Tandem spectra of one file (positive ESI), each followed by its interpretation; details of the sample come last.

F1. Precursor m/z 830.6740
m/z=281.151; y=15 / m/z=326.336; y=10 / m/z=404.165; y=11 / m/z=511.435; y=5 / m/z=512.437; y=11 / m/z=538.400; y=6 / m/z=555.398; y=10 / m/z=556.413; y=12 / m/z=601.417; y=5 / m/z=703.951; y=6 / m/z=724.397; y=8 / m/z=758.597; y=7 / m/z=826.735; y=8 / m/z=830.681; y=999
Unassigned. Retention 3.2 min.

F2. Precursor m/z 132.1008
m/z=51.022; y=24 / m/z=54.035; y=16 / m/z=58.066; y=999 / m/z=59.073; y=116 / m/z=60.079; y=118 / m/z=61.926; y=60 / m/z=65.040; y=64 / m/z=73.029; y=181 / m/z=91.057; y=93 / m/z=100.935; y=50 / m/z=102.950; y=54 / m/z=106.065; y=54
Ion formula C6H14NO2+; adduct and structure open. Class: Organonitrogen compounds. (p = 1.00). Retention 4.0 min.
Fragment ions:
- 58.066 C3H8N+ loss of C3H6O2
- 73.029 C3H5O2+ loss of C3H9N
Structure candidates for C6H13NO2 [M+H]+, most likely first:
- Beta-alanine betaine, C[N+](C)(C)CCC(=O)[O-]: 51%
- not listed: 49%

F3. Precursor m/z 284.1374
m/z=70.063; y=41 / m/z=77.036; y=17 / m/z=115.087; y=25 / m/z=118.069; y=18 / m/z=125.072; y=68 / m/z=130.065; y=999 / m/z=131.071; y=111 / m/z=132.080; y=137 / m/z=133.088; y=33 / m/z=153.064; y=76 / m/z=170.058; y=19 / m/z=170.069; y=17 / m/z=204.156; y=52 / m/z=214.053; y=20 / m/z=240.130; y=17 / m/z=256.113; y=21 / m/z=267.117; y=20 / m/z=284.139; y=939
[M+H]+ of cyclo(L-Trp-L-Pro) (C16H17N3O2); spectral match. O=C1NC(Cc2c[nH]c3ccccc23)C(=O)N2CCCC12. Retention 1.3 min.
Fragment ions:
- 115.087 C5H11N2O+
- 125.072 C6H9N2O+
- 130.065 C9H8N+ indolylmethyl (quinolinium)
- 132.080 C9H10N+ from *Cc1c[nH]c2ccccc12
- 153.064 C7H9N2O2+ from *C1NC(=O)C2CCCN2C1=O
- 170.058 C11H8NO+
- 284.139 precursor

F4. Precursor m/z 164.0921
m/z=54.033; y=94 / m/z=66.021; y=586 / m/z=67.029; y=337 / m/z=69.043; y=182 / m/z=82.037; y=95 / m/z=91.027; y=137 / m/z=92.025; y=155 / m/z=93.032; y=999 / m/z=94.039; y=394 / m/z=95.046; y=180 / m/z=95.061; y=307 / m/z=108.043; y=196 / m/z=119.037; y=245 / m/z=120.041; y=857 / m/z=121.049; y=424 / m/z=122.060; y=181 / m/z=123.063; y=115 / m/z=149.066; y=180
Tentative: 6-dimethylaminopurine (C7H9N5, [M+H]+), CN(C)c1ncnc2[nH]cnc12, or a close isomer. Retention 0.5 min.
Fragment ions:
- 67.029 C3H3N2+ loss of C4H7N3
- 69.043 C3H5N2+ loss of C4H5N3
- 92.025 C4H2N3+ loss of C3H8N2
- 94.039 C4H4N3+ loss of C3H6N2
- 95.061 C5H7N2+ loss of C2H3N3
- 121.049 C5H5N4+ loss of C2H5N

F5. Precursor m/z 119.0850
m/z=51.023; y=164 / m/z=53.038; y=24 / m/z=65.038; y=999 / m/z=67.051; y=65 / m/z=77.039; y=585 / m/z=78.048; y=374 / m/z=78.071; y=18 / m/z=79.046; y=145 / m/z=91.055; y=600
Ion formula C9H11+; adduct and structure open. (p = 0.99). Retention 2.2 min.
Fragment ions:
- 51.023 C4H3+ loss of C5H8
- 65.038 C5H5+ loss of C4H6
- 77.039 C6H5+ loss of C3H6
- 91.055 C7H7+ loss of C2H4

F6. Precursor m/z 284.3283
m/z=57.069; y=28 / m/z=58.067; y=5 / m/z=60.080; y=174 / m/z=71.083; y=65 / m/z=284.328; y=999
Ion C19H42N+, likely [M]+ of C19H42N; structure open. Class: Organonitrogen compounds. (p = 1.00). Retention 3.0 min.
Fragment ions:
- 57.069 C4H9+
- 60.080 C3H10N+
- 284.328 precursor
Structure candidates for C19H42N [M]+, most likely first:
- cetrimonium, CCCCCCCCCCCCCCCC[N+](C)(C)C: 18%
- not listed: 82%

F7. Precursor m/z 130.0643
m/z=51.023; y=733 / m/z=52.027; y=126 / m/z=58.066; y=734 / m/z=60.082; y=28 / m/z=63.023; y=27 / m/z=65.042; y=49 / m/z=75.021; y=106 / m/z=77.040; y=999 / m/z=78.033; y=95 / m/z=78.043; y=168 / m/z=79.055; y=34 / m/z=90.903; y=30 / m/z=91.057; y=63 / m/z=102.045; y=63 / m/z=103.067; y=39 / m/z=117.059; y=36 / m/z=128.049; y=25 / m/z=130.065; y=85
Ion formula C9H8N+; adduct and structure open. (p = 1.00). Retention 1.3 min.
Fragment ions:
- 51.023 C4H3+ loss of C5H5N
- 77.040 C6H5+ loss of C3H3N
- 78.033 C5H4N+ loss of C4H4
- 130.065 precursor

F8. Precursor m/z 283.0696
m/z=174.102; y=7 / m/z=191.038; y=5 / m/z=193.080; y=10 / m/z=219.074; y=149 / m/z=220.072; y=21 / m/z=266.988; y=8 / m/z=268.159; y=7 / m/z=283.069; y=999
Best formula C12H14ClF3O2 as [M+H]+; not identified further. Retention 0.4 min.

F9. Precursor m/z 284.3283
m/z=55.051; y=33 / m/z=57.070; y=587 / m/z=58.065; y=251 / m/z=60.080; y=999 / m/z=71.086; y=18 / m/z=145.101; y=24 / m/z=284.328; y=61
Ion C19H42N+, likely [M]+ of C19H42N; structure open. (p = 0.98). Retention 3.0 min.
Fragment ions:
- 57.070 C4H9+
- 58.065 C3H8N+
- 60.080 C3H10N+
- 284.328 precursor
Structure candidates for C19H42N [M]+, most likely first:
- cetrimonium, CCCCCCCCCCCCCCCC[N+](C)(C)C: 17%
- not listed: 83%

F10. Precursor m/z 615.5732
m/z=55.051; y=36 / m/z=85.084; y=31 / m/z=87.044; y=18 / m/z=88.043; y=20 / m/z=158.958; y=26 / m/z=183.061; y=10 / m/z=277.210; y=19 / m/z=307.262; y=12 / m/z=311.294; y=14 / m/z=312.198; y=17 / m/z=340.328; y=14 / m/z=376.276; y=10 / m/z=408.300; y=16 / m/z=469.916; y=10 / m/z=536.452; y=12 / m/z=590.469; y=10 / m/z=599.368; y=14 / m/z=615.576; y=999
Not annotated. Retention 3.5 min.

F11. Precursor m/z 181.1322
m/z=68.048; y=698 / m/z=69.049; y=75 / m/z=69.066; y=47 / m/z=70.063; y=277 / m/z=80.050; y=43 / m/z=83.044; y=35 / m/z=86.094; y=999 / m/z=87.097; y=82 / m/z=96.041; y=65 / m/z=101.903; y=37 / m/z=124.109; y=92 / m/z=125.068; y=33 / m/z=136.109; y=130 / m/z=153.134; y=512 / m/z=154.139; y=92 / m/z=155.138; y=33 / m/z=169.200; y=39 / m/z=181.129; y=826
Unassigned. Retention 1.0 min.

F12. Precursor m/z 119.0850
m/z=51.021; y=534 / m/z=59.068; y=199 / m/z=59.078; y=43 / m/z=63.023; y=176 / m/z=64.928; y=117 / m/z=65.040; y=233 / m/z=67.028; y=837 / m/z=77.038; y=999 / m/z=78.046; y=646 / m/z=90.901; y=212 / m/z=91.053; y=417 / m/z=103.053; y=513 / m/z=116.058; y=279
Ion formula C9H11+; adduct and structure open. (p = 1.00). Retention 2.2 min.
Fragment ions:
- 51.021 C4H3+ loss of C5H8
- 63.023 C5H3+ loss of C4H8
- 65.040 C5H5+ loss of C4H6
- 77.038 C6H5+ loss of C3H6
- 91.053 C7H7+ loss of C2H4
- 103.053 C8H7+ loss of CH4

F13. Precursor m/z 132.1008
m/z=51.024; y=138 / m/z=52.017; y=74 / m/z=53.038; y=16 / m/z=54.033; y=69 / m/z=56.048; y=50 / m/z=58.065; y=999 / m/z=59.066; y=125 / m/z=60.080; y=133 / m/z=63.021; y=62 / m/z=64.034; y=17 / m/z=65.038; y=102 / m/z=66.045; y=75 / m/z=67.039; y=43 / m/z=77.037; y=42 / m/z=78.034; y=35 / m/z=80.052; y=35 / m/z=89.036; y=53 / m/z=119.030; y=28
Ion formula C6H14NO2+; adduct and structure open. (p = 1.00). Retention 0.7 min.
Fragment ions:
- 51.024 C4H3+ loss of C2H11NO2
- 52.017 C3H2N+ loss of C3H12O2
- 54.033 C3H4N+ loss of C3H10O2
- 56.048 C3H6N+ loss of C3H8O2
- 58.065 C3H8N+ loss of C3H6O2
- 60.080 C3H10N+ loss of C3H4O2
- 65.038 C5H5+ loss of CH9NO2
Structure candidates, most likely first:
- Alanine betaine, CC(C(=O)[O-])[N+](C)(C)C as [M+H]+: 27%
- (2-methoxy-2-oxoethyl)-trimethylazanium, COC(=O)C[N+](C)(C)C as [M]+: 7%
- Beta-alanine betaine, C[N+](C)(C)CCC(=O)[O-] as [M+H]+: 4%
- (3-hydroxy-2-oxopropyl)-trimethylazanium, C[N+](C)(C)CC(=O)CO as [M]+: 4%
- not listed: 58%

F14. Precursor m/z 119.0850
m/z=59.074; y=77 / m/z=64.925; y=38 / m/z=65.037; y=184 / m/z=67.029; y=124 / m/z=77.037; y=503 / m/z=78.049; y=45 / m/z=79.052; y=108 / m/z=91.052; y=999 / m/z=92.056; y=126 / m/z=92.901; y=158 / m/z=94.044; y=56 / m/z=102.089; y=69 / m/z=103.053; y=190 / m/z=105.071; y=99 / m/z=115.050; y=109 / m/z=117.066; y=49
Ion formula C9H11+; adduct and structure open. Class: Benzene and substituted derivatives. (p = 1.00). Retention 2.1 min.
Fragment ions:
- 65.037 C5H5+ loss of C4H6
- 77.037 C6H5+ loss of C3H6
- 91.052 C7H7+ loss of C2H4
- 103.053 C8H7+ loss of CH4
- 105.071 C8H9+ loss of CH2

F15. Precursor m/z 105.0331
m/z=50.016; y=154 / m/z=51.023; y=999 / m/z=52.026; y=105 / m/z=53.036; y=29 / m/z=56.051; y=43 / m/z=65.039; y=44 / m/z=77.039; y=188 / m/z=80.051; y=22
Ion formula probably C7H5O+. (p = 0.85). Retention 1.6 min.
Fragment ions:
- 51.023 C4H3+ loss of C3H2O
- 77.039 C6H5+ loss of CO

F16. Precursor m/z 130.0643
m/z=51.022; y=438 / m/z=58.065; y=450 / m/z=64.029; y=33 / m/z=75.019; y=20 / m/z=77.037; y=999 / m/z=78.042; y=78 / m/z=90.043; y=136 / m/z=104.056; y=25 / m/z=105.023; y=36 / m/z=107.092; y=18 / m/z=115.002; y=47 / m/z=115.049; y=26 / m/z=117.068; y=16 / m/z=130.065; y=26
Ion formula C9H8N+; adduct and structure open. (p = 1.00). Retention 1.4 min.
Fragment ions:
- 51.022 C4H3+ loss of C5H5N
- 77.037 C6H5+ loss of C3H3N
- 130.065 precursor

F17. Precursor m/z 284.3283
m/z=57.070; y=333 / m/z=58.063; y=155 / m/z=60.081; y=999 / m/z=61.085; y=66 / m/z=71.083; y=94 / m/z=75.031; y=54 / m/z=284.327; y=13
Ion C19H42N+, likely [M]+ of C19H42N; structure open. Class: Organonitrogen compounds. (p = 0.99). Retention 2.9 min.
Fragment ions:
- 57.070 C4H9+
- 60.081 C3H10N+
Structure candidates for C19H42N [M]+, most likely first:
- cetrimonium, CCCCCCCCCCCCCCCC[N+](C)(C)C: 17%
- not listed: 83%

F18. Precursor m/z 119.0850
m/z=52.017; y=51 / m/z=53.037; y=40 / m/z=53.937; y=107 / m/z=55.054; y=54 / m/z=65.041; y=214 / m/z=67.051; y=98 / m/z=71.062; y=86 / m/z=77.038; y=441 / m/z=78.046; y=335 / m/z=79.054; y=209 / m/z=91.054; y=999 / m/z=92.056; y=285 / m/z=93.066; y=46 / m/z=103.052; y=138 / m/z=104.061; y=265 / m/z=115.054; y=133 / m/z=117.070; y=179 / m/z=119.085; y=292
Ion formula C9H11+; adduct and structure open. (p = 1.00). Retention 2.2 min.
Fragment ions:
- 55.054 C4H7+ loss of C5H4
- 77.038 C6H5+ loss of C3H6
- 79.054 C6H7+ loss of C3H4
- 91.054 C7H7+ loss of C2H4
- 119.085 precursor

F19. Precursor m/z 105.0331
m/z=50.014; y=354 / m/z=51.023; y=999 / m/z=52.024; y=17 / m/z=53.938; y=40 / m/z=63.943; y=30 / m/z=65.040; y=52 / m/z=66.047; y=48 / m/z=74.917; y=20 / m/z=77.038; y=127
Ion formula probably C7H5O+. (p = 0.85). Retention 2.0 min.
Fragment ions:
- 51.023 C4H3+ loss of C3H2O
- 77.038 C6H5+ loss of CO

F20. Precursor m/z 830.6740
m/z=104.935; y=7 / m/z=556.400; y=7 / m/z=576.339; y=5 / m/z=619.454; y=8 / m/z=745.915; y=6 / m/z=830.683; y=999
No annotation. Retention 3.2 min.

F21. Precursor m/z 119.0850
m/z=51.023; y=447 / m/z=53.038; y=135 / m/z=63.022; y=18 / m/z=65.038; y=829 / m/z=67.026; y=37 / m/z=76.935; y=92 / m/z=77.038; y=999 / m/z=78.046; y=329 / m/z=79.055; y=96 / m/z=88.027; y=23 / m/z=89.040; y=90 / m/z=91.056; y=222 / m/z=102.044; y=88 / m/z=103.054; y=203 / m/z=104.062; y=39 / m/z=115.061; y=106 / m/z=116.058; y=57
Ion formula C9H11+; adduct and structure open. (p = 0.99). Retention 2.2 min.
Fragment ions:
- 51.023 C4H3+ loss of C5H8
- 53.038 C4H5+ loss of C5H6
- 65.038 C5H5+ loss of C4H6
- 77.038 C6H5+ loss of C3H6
- 79.055 C6H7+ loss of C3H4
- 89.040 C7H5+ loss of C2H6
- 103.054 C8H7+ loss of CH4

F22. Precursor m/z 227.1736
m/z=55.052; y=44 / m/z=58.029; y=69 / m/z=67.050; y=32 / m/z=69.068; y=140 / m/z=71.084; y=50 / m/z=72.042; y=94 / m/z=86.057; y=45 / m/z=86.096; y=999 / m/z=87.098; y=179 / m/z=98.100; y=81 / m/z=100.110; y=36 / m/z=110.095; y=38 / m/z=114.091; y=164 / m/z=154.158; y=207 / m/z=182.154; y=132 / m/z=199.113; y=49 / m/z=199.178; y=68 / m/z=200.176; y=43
Ion formula C12H23N2O2+; adduct and structure open. (p = 1.00). Retention 1.5 min.
Fragment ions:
- 58.029 C2H4NO+
- 69.068 C5H9+
- 71.084 C5H11+
- 86.096 C5H12N+
- 114.091 C6H12NO+
- 154.158 C10H20N+ loss of C2H3NO2
- 182.154 C11H20NO+ loss of CH3NO
- 199.178 C11H23N2O+ loss of CO

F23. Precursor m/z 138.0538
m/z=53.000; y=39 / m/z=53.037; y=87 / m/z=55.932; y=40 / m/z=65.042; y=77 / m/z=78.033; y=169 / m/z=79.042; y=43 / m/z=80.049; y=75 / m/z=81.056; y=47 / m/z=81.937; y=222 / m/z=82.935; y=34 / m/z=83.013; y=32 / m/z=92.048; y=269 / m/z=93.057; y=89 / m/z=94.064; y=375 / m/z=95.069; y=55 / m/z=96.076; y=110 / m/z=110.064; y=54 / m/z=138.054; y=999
Ion formula C7H8NO2+; adduct and structure open. (p = 1.00). Retention 0.2 min.
Fragment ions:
- 53.037 C4H5+ loss of C3H3NO2
- 78.033 C5H4N+ loss of C2H4O2
- 80.049 C5H6N+ loss of C2H2O2
- 83.013 C4H3O2+ loss of C3H5N
- 92.048 C6H6N+ loss of CH2O2
- 94.064 C6H8N+ loss of CO2
- 138.054 precursor

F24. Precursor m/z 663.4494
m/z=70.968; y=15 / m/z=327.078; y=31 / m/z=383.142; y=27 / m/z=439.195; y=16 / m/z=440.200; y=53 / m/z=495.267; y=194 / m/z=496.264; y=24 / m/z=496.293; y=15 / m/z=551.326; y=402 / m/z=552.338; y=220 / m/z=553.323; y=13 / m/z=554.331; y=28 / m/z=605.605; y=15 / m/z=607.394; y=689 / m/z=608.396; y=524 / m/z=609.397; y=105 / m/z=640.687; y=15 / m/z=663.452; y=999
C42H63O4P, [M+H]+: Tris(2,4-di-tert-butylphenyl)phosphate or an isomer (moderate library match). CC(C)(C)c1ccc(OP(=O)(Oc2ccc(C(C)(C)C)cc2C(C)(C)C)Oc2ccc(C(C)(C)C)cc2C(C)(C)C)c(C(C)(C)C)c1. Retention 3.8 min.
Fragment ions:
- 383.142 C22H24O4P+
- 495.267 C30H40O4P+
- 551.326 C34H48O4P+
- 607.394 C38H56O4P+ loss of C4H8
- 663.452 precursor

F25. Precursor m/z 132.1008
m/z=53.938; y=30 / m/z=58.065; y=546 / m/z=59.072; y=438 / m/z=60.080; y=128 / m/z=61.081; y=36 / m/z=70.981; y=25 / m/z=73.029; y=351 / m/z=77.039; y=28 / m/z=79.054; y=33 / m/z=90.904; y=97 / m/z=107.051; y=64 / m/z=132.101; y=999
Ion formula C6H14NO2+; adduct and structure open. (p = 1.00). Retention 4.5 min.
Fragment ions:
- 58.065 C3H8N+ loss of C3H6O2
- 60.080 C3H10N+ loss of C3H4O2
- 73.029 C3H5O2+ loss of C3H9N
- 79.054 C6H7+ loss of 2 H2O + NH3
- 132.101 precursor
Structure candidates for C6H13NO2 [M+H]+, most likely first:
- Beta-alanine betaine, C[N+](C)(C)CCC(=O)[O-]: 52%
- not listed: 48%

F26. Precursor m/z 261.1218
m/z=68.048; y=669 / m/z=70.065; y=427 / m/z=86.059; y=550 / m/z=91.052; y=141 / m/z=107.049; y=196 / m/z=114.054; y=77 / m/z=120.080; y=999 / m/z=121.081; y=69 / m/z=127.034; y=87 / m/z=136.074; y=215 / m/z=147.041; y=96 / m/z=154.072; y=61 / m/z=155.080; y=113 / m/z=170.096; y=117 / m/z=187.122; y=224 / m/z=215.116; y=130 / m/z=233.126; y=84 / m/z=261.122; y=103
Ion C14H17N2O3+, likely [M+H]+ of C14H16N2O3; structure open. Class: Carboxylic acids and derivatives. (p = 0.89). Retention 1.0 min.
Fragment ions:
- 68.048 C4H6N+
- 70.065 C4H8N+
- 86.059 C4H8NO+
- 107.049 C7H7O+
- 114.054 C5H8NO2+
- 120.080 C8H10N+
- 136.074 C8H10NO+
- 155.080 C7H11N2O2+
- 170.096 C12H12N+ loss of C2H5NO3
- 187.122 C12H15N2+ loss of C2H2O3
- 215.116 C13H15N2O+ loss of CH2O2
- 233.126 C13H17N2O2+ loss of CO
- 261.122 precursor
Structure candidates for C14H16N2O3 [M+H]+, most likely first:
- cyclo(Phe-4-Hyp), O=C1C(Cc2ccccc2)N=C(O)C2CC(O)CN12: 25%
- cyclo(-L-Phe-D-6-Hyp), O=C1C(Cc2ccccc2)N=C(O)C2(O)CCCN12: 21%
- 3S-hydroxylcyclo(S-Pro-S-Phe), O=C1NC(Cc2ccccc2)C(=O)N2C(O)CCC12: 15%
- not listed: 39%

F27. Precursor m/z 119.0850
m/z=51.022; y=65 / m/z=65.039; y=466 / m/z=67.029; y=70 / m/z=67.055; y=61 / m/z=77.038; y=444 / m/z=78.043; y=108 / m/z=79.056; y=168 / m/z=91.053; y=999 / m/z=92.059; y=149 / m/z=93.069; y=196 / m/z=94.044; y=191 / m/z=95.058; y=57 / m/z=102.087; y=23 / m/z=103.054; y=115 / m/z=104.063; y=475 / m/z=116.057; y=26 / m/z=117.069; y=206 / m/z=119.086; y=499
Ion formula C9H11+; adduct and structure open. (p = 1.00). Retention 2.2 min.
Fragment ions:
- 51.022 C4H3+ loss of C5H8
- 65.039 C5H5+ loss of C4H6
- 67.055 C5H7+ loss of C4H4
- 77.038 C6H5+ loss of C3H6
- 91.053 C7H7+ loss of C2H4
- 93.069 C7H9+ loss of C2H2
- 103.054 C8H7+ loss of CH4
- 119.086 precursor

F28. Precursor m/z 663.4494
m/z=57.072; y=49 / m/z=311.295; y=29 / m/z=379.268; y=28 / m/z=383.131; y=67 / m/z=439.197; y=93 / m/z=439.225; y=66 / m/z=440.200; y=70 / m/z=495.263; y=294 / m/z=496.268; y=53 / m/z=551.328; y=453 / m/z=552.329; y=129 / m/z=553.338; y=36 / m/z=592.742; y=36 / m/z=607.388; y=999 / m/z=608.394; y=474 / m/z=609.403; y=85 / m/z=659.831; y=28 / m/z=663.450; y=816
Formula C42H63O4P, ion [M+H]+. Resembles Tris(2,4-di-tert-butylphenyl)phosphate (CC(C)(C)c1ccc(OP(=O)(Oc2ccc(C(C)(C)C)cc2C(C)(C)C)Oc2ccc(C(C)(C)C)cc2C(C)(C)C)c(C(C)(C)C)c1) but not peak for peak; possibly an isomer. Retention 3.9 min.
Fragment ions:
- 495.263 C30H40O4P+
- 551.328 C34H48O4P+
- 553.338 C34H50O4P+
- 607.388 C38H56O4P+ loss of C4H8
- 609.403 C38H58O4P+ loss of C4H6
- 663.450 precursor

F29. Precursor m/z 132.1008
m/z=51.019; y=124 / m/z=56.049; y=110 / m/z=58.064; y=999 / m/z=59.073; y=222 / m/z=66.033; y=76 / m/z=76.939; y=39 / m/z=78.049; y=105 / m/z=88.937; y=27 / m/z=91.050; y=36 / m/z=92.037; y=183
Ion formula C6H14NO2+; adduct and structure open. (p = 1.00). Retention 3.9 min.
Fragment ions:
- 56.049 C3H6N+ loss of C3H8O2
- 58.064 C3H8N+ loss of C3H6O2
- 66.033 C4H4N+ loss of C2H10O2
Structure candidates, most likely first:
- Alanine betaine, CC(C(=O)[O-])[N+](C)(C)C as [M+H]+: 14%
- (2-methoxy-2-oxoethyl)-trimethylazanium, COC(=O)C[N+](C)(C)C as [M]+: 6%
- Beta-alanine betaine, C[N+](C)(C)CCC(=O)[O-] as [M+H]+: 5%
- (3-hydroxy-2-oxopropyl)-trimethylazanium, C[N+](C)(C)CC(=O)CO as [M]+: 3%
- not listed: 72%

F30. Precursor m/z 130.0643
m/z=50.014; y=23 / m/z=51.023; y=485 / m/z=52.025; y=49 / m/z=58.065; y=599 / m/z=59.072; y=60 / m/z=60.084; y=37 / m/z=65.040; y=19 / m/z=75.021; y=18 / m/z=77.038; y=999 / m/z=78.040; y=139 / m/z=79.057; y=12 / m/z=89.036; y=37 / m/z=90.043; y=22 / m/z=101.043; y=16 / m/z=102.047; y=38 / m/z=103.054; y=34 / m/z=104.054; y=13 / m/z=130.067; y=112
Ion formula C9H8N+; adduct and structure open. (p = 1.00). Retention 0.8 min.
Fragment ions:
- 51.023 C4H3+ loss of C5H5N
- 77.038 C6H5+ loss of C3H3N

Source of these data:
Sample origin: Antarctic bacteria
Instrument: Agilent QTOF
Study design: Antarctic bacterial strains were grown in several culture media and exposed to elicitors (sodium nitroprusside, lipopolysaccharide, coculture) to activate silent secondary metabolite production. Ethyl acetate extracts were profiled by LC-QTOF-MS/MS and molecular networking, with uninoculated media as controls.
Treatment: sodium nitroprusside (SNP)
Title: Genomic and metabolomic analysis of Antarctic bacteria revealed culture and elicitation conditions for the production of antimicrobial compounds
Keywords: Metabolome, Antarctic, Bacteria
